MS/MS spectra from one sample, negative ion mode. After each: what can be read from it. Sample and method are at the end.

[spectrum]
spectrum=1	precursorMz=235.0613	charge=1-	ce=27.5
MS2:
Mz 235.0614 i 41 annotation precursor
Mz 220.0378 i 99 annotation C11H8O5-•
Mz 219.0301 i 4
Mz 217.0360 i 5
Mz 205.0143 i 100
Mz 199.0257 i 4
Mz 191.0345 i 5 annotation C10H7O4- loss of C2H4O
Mz 177.0193 i 5 annotation C9H5O4- loss of C3H6O
Mz 155.0346 i 7 annotation C7H7O4- loss of C5H4O
Mz 133.0294 i 5 annotation C8H5O2-
Mz 127.0401 i 7 annotation C6H7O3-
Mz 59.0138 i 12 annotation C2H3O2-
Result: C12H11O5-; most likely C12H12O5 as [M-H]-. No structure assigned. Confidence 0.98.

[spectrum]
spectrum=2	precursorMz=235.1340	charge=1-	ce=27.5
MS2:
Mz 235.1340 i 100 annotation precursor
Mz 226.8780 i 1
Mz 217.1236 i 4 annotation C14H17O2- loss of H2O
Mz 217.0353 i 4
Mz 199.0251 i 5
Mz 191.1440 i 18 annotation C13H19O- loss of CO2
Mz 189.1283 i 2 annotation C13H17O- loss of CH2O2
Mz 175.1130 i 3 annotation C12H15O- loss of C2H4O2
Mz 163.1129 i 1 annotation C11H15O- loss of C3H4O2
Mz 155.0352 i 5
Mz 129.0557 i 1 annotation C6H9O3-
Mz 127.0400 i 8 annotation C6H7O3-
Mz 125.0970 i 3 annotation C8H13O-
Mz 123.0813 i 3 annotation C8H11O-
Mz 123.0567 i 1
Mz 115.0397 i 1 annotation C5H7O3-
Mz 111.0449 i 2 annotation C6H7O2-
Mz 109.0653 i 2 annotation C7H9O-
Mz 107.0505 i 1 annotation C7H7O-
Mz 97.0656 i 3 annotation C6H9O-
Mz 95.0501 i 5 annotation C6H7O-
Mz 93.0343 i 4 annotation C6H5O-
Mz 83.0501 i 3 annotation C5H7O-
Mz 72.9930 i 1 annotation C2HO3-
Mz 71.0135 i 1 annotation C3H3O2-
Mz 69.0080 i 1
Mz 65.0396 i 4 annotation C5H5-
Mz 59.0138 i 5 annotation C2H3O2-
Result: Composition C14H19O3-; not identified further. Confidence 1.00.

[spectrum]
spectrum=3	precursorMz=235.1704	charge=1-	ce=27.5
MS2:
Mz 235.1705 i 100 annotation precursor
Mz 217.1604 i 1 annotation C15H21O- loss of H2O
Mz 182.0482 i 1
Mz 137.0370 i 1
Mz 127.0404 i 1
Mz 72.9930 i 1
Mz 59.0138 i 7 annotation C2H3O2-
Result: Composition C15H23O2-; not identified further. Confidence 0.98.

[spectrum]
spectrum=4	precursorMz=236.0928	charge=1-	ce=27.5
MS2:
Mz 236.0930 i 4 annotation precursor
Mz 164.0717 i 100 annotation C9H10NO2- loss of C3H4O2
Mz 147.0452 i 43 annotation C9H7O2- loss of C3H7NO2
Mz 88.0403 i 4
Mz 72.0091 i 10 annotation C2H2NO2-
Result: Composition C12H14NO4-; not identified further. Likely class: Carboxylic acids and derivatives. Confidence 1.00.

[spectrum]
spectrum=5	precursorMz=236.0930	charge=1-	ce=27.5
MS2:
Mz 164.0718 i 100 annotation C9H10NO2- loss of C3H4O2
Mz 147.0452 i 45 annotation C9H7O2- loss of C3H7NO2
Mz 72.0091 i 10 annotation C2H2NO2-
Result: Composition C12H14NO4-; not identified further. Confidence 1.00.

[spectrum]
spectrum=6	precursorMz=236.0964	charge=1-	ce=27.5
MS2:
Mz 236.0963 i 100 annotation precursor
Mz 172.1346 i 18 annotation C9H18NO2- loss of O2S
Mz 126.1288 i 14 annotation C8H16N-
Mz 79.9574 i 80
Result: C9H18NO4S-; most likely C9H19NO4S as [M-H]-. No structure assigned. Confidence 0.99.
Structure candidates for C9H19NO4S [M-H]-, most likely first: 0.11 (dibutylamino)-oxomethanesulfonic acid, CCCCN(CCCC)C(=O)S(=O)(=O)O | 0.89 other

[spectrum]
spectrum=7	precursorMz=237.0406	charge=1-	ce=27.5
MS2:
Mz 237.0408 i 88 annotation precursor
Mz 222.0171 i 13 annotation C10H6O6-•
Mz 209.0821 i 4
Mz 193.0507 i 21 annotation C10H9O4- loss of CO2
Mz 189.0557 i 2
Mz 183.0664 i 16
Mz 178.0272 i 67 annotation C9H6O4-•
Mz 149.0609 i 26 annotation C9H9O2- loss of C2O4
Mz 139.0400 i 5 annotation C7H7O3- loss of C4H2O3
Mz 137.0245 i 16 annotation C7H5O3-
Mz 134.0374 i 100 annotation C8H6O2-•
Mz 121.0292 i 5 annotation C7H5O2-
Mz 96.9601 i 9
Result: C11H9O6-; most likely C11H10O6 as [M-H]-. No structure assigned. Confidence 0.97.
Structure candidates for C11H10O6 [M-H]-, most likely first: 0.30 5-[(E)-2-carboxyethenyl]-2-hydroxy-3-methoxybenzoic acid, COc1cc(C=CC(=O)O)cc(C(=O)O)c1O | 0.08 2-[(4-hydroxy-3-methoxyphenyl)methylidene]propanedioic acid, COc1cc(C=C(C(=O)O)C(=O)O)ccc1O | 0.03 2-[(3-hydroxy-4-methoxyphenyl)methylidene]propanedioic acid, COc1ccc(C=C(C(=O)O)C(=O)O)cc1O | 0.59 other

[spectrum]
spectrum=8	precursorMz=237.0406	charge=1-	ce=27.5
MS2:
Mz 237.0407 i 46 annotation precursor
Mz 222.0171 i 6
Mz 193.0507 i 16 annotation C10H9O4- loss of CO2
Mz 178.0272 i 100 annotation C9H6O4-•
Mz 123.0812 i 2
Mz 123.0456 i 3
Mz 108.0215 i 3
Mz 96.9599 i 3
Mz 80.9652 i 4
Result: C11H9O6-; most likely C11H10O6 as [M-H]-. No structure assigned. Confidence 0.99.
Structure candidates for C11H10O6 [M-H]-, most likely first: 0.15 4-(4-hydroxy-3-methoxyphenyl)-2,4-dioxobutanoic acid, COc1cc(C(=O)CC(=O)C(=O)O)ccc1O | 0.85 other

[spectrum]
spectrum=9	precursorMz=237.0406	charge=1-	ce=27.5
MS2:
Mz 237.0406 i 57 annotation precursor
Mz 222.0171 i 100 annotation C10H6O6-•
Mz 209.0456 i 12 annotation C10H9O5- loss of CO
Mz 194.0219 i 17 annotation C9H6O5-•
Mz 178.9987 i 7
Mz 163.0037 i 6
Mz 135.0088 i 24
Mz 123.0087 i 8
Mz 119.0138 i 6
Result: C11H9O6-; most likely C11H10O6 as [M-H]-. No structure assigned. Confidence 0.99.
Structure candidates for C11H10O6 [M-H]-, most likely first: 0.20 2,2-dihydroxy-5,6-dimethoxyindene-1,3-dione, COc1cc2c(cc1OC)C(=O)C(O)(O)C2=O | 0.11 2,2-dihydroxy-4,5-dimethoxyindene-1,3-dione, COc1ccc2c(c1OC)C(=O)C(O)(O)C2=O | 0.06 methyl 5-formyl-7-methoxy-1,3-benzodioxole-4-carboxylate, COC(=O)c1c(C=O)cc(OC)c2c1OCO2 | 0.04 2,2-dihydroxy-4,7-dimethoxyindene-1,3-dione, COc1ccc(OC)c2c1C(=O)C(O)(O)C2=O | 0.59 other

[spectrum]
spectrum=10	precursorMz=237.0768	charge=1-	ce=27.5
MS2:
Mz 237.0770 i 32 annotation precursor
Mz 222.0534 i 82 annotation C11H10O5-•
Mz 207.0300 i 100 annotation C10H7O5- loss of C2H6
Mz 179.0351 i 11 annotation C9H7O4- loss of C3H6O
Mz 147.0086 i 3
Result: Composition C12H13O5-; not identified further. Confidence 1.00.

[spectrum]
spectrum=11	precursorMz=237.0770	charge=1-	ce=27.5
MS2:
Mz 237.0772 i 26 annotation precursor
Mz 219.0663 i 14 annotation C12H11O4- loss of H2O
Mz 209.0820 i 36 annotation C11H13O4- loss of CO
Mz 208.0745 i 8
Mz 194.0583 i 10 annotation C10H10O4-•
Mz 193.0503 i 7 annotation C10H9O4- loss of C2H4O
Mz 189.0557 i 27 annotation C11H9O3- loss of CH4O2
Mz 183.0663 i 100 annotation C9H11O4- loss of C3H2O
Mz 182.0586 i 16 annotation C9H10O4-•
Mz 181.0503 i 4
Mz 178.0272 i 21 annotation C9H6O4-•
Mz 175.0404 i 8 annotation C10H7O3- loss of C2H6O2
Mz 166.0638 i 5
Mz 164.0479 i 5
Mz 150.0322 i 4
Mz 149.0607 i 7 annotation C9H9O2- loss of C3H4O3
Mz 138.0323 i 4
Mz 137.0242 i 5 annotation C7H5O3-
Mz 135.0454 i 4 annotation C8H7O2-
Mz 134.0373 i 29 annotation C8H6O2-•
Result: Composition C12H13O5-; not identified further. Confidence 0.99.

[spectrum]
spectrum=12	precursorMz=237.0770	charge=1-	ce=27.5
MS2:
Mz 237.0772 i 30 annotation precursor
Mz 222.0535 i 87 annotation C11H10O5-•
Mz 207.0300 i 100 annotation C10H7O5- loss of C2H6
Mz 179.0349 i 12 annotation C9H7O4- loss of C3H6O
Mz 147.0086 i 2
Mz 59.0138 i 2
Result: Composition C12H13O5-; not identified further. Confidence 1.00.

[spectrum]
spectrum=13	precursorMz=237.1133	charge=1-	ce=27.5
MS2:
Mz 237.1134 i 100 annotation precursor
Mz 222.0539 i 1
Mz 219.1030 i 3 annotation C13H15O3- loss of H2O
Mz 209.1181 i 8 annotation C12H17O3- loss of CO
Mz 193.1245 i 6 annotation C12H17O2- loss of CO2
Mz 181.1220 i 1
Mz 175.1126 i 9 annotation C12H15O- loss of CH2O3
Mz 165.1283 i 5 annotation C11H17O- loss of C2O3
Mz 147.0815 i 1 annotation C10H11O- loss of C3H6O3
Mz 146.8134 i 1
Mz 121.0659 i 8 annotation C8H9O-
Mz 119.0514 i 1
Mz 111.0450 i 7 annotation C6H7O2-
Mz 110.0372 i 5 annotation C6H6O2-•
Mz 96.9601 i 1
Mz 95.0134 i 1 annotation C5H3O2-
Mz 84.0216 i 1
Mz 71.0137 i 5 annotation C3H3O2-
Mz 69.0346 i 1 annotation C4H5O-
Mz 59.0138 i 3 annotation C2H3O2-
Result: C13H17O4-; most likely C13H18O4 as [M-H]-. No structure assigned. Confidence 0.99.
Structure candidates for C13H18O4 [M-H]-, most likely first: 0.42 7-(2-formyl-5-oxocyclopentyl)hept-5-enoic acid, O=CC1CCC(=O)C1CC=CCCCC(=O)O | 0.15 O=C(O)CCCC=CCC1C(=O)C2CCC1O2 | 0.12 O=CC1C(O)CC2OC(=O)CCCC=CCC21 | 0.08 8-(3-hydroxy-5-oxocyclopenten-1-yl)oct-6-enoic acid, O=C(O)CCCCC=CCC1=CC(O)CC1=O | 0.23 other

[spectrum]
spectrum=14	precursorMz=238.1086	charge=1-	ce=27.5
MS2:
Mz 238.1086 i 41 annotation precursor
Mz 223.0849 i 2
Mz 220.0608 i 2
Mz 194.1186 i 17 annotation C11H16NO2- loss of CO2
Mz 194.0825 i 4
Mz 179.0952 i 100 annotation C10H13NO2-•
Mz 179.0355 i 4 annotation C9H7O4- loss of C3H9N
Mz 176.0713 i 4
Mz 163.0399 i 2
Mz 121.0295 i 28 annotation C7H5O2-
Mz 109.0296 i 5 annotation C6H5O2-
Mz 102.0559 i 2
Mz 74.0247 i 3
Result: Composition C12H16NO4-; not identified further. Confidence 0.99.

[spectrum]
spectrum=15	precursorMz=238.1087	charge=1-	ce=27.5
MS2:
Mz 238.1084 i 6 annotation precursor
Mz 208.0984 i 4
Mz 164.1080 i 23 annotation C10H14NO- loss of C2H2O3
Mz 124.0404 i 3
Mz 94.0298 i 100 annotation C5H4NO-
Mz 66.0349 i 2
Result: Composition C12H16NO4-; not identified further. Confidence 1.00.

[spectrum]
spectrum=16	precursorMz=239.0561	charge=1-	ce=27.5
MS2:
Mz 239.0559 i 67 annotation precursor
Mz 224.0329 i 2
Mz 221.0461 i 2
Mz 195.0663 i 2
Mz 179.0351 i 100 annotation C9H7O4- loss of C2H4O2
Mz 151.0400 i 8 annotation C8H7O3- loss of C3H4O3
Mz 137.0244 i 57 annotation C7H5O3-
Mz 136.0165 i 34 annotation C7H4O3-•
Mz 135.0452 i 6 annotation C8H7O2-
Mz 101.0244 i 8 annotation C4H5O3-
Mz 93.0345 i 36 annotation C6H5O-
Mz 92.0266 i 6
Mz 89.0244 i 5 annotation C3H5O3-
Mz 71.0137 i 6 annotation C3H3O2-
Mz 59.0138 i 33 annotation C2H3O2-
Result: Composition C11H11O6-; not identified further. Confidence 1.00.

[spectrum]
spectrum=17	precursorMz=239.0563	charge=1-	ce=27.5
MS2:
Mz 239.0563 i 43 annotation precursor
Mz 224.0328 i 100 annotation C10H8O6-•
Mz 209.0094 i 75 annotation C9H5O6- loss of C2H6
Mz 181.0145 i 4
Mz 179.0560 i 2
Mz 165.9909 i 10
Mz 165.0188 i 4
Mz 137.0241 i 4
Mz 96.9599 i 3
Result: C11H11O6-; most likely C11H12O6 as [M-H]-. No structure assigned. Confidence 0.99.
Structure candidates for C11H12O6 [M-H]-, most likely first: 0.08 COc1c(O)c(OC)c(OC)c2c1COC2=O (in silico) | 0.07 4-hydroxy-5,6,7-trimethoxy-1-benzofuran-3-one, COc1c(O)c2c(c(OC)c1OC)OCC2=O | 0.05 5-hydroxy-4,6,7-trimethoxy-1-benzofuran-3-one, COc1c(O)c(OC)c2c(c1OC)OCC2=O | 0.03 COc1c(O)c(OC)c2c(c1OC)COC2=O (in silico) | 0.03 7-hydroxy-4,5,6-trimethoxy-3H-2-benzofuran-1-one, COc1c(O)c2c(c(OC)c1OC)COC2=O (in silico) | 0.74 other

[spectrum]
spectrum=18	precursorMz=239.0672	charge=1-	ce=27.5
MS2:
Mz 239.0691 i 4 annotation precursor
Mz 124.0403 i 100 annotation C6H6NO2-
Mz 114.0197 i 8 annotation C4H4NO3-
Mz 94.0298 i 27 annotation C5H4NO-
Mz 70.0298 i 2
Mz 66.0349 i 3
Result: C10H11N2O5-; most likely C10H12N2O5 as [M-H]-. No structure assigned. Likely class: Carboxylic acids and derivatives. Confidence 0.99.

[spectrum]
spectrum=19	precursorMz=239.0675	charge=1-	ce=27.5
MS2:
Mz 239.0673 i 4 annotation precursor
Mz 124.0404 i 100 annotation C6H6NO2-
Mz 114.0195 i 8 annotation C4H4NO3-
Mz 94.0298 i 24 annotation C5H4NO-
Mz 70.0298 i 2
Mz 66.0349 i 3
Result: C10H11N2O5-; most likely C10H12N2O5 as [M-H]-. No structure assigned. Likely class: Carboxylic acids and derivatives. Confidence 0.99.

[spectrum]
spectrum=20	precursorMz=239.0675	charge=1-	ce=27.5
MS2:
Mz 239.0682 i 8 annotation precursor
Mz 195.0776 i 16 annotation C9H11N2O3- loss of CO2
Mz 179.0563 i 5
Mz 135.0565 i 2
Mz 109.0407 i 100 annotation C5H5N2O-
Mz 66.0348 i 11 annotation C4H4N-
Mz 59.0138 i 4 annotation C2H3O2-
Result: C10H11N2O5-; most likely C10H12N2O5 as [M-H]-. No structure assigned. Confidence 0.96.
Structure candidates for C10H12N2O5 [M-H]-, most likely first: 0.18 2-(1H-pyrrole-2-carbonylamino)pentanedioic acid, O=C(O)CCC(NC(=O)c1ccc[nH]1)C(=O)O | 0.82 other

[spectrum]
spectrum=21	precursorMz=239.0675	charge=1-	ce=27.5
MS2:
Mz 239.0685 i 10 annotation precursor
Mz 195.0778 i 17 annotation C9H11N2O3- loss of CO2
Mz 109.0407 i 100 annotation C5H5N2O-
Mz 66.0349 i 12 annotation C4H4N-
Result: C10H11N2O5-; most likely C10H12N2O5 as [M-H]-. No structure assigned. Confidence 0.97.
Structure candidates for C10H12N2O5 [M-H]-, most likely first: 0.18 2-(1H-pyrrole-2-carbonylamino)pentanedioic acid, O=C(O)CCC(NC(=O)c1ccc[nH]1)C(=O)O | 0.82 other

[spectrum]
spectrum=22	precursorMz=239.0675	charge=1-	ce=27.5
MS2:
Mz 239.0669 i 4 annotation precursor
Mz 124.0404 i 100 annotation C6H6NO2-
Mz 114.0197 i 8 annotation C4H4NO3-
Mz 94.0298 i 25 annotation C5H4NO-
Mz 66.0347 i 3
Result: C10H11N2O5-; most likely C10H12N2O5 as [M-H]-. No structure assigned. Likely class: Carboxylic acids and derivatives. Confidence 0.99.

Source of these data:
Study organism: Coptis chinensis
Mass spectrometer: Q Exactive
Data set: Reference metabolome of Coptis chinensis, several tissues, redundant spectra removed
